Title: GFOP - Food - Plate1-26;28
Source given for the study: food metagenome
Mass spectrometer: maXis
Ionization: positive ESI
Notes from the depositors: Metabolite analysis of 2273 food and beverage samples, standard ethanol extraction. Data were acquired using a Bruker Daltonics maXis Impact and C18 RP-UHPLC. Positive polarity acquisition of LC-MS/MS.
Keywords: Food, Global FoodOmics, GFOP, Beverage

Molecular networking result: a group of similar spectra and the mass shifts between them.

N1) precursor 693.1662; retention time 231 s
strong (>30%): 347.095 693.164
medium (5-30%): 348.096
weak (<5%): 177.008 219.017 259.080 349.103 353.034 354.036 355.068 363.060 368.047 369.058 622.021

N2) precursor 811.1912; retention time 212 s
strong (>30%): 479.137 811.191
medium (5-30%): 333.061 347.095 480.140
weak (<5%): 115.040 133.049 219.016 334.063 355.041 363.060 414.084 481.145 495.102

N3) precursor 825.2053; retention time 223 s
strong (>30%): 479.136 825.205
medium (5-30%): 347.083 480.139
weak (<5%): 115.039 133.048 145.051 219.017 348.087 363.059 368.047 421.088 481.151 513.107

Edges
N2 to N3: +14.014, +CH2
N1 to N3: +132.039, +C5H8O4

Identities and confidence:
N3: Peaks explained: 133.048 C5H9O4+, 115.039 C5H7O3+. Tentative: 3-O-[b-D-Apiofuranosyl-(1-2)-[b-D-glucopyranosyl-( (C34H42O22, [M+Na]+), COc1cc(-c2oc3cc(O)c(OC)c(O)c3c(=O)c2OC2OC(COC3OC(CO)C(O)C(O)C3O)C(O)C(O)C2OC2OCC(O)(CO)C2O)ccc1O, or a close isomer. (Phenylpropanoids and polyketides / Flavonoids)
N2: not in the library; C33H40O22 as [M+Na]+, related to N3 by -CH2. Probably one CH2 fewer (demethylated form or lower homolog); the site is not known.
N1: N3 -C5H8O4, so C29H34O18 as [M+Na]+; structure inferred from the neighbour only. Reads as a pentose removed.
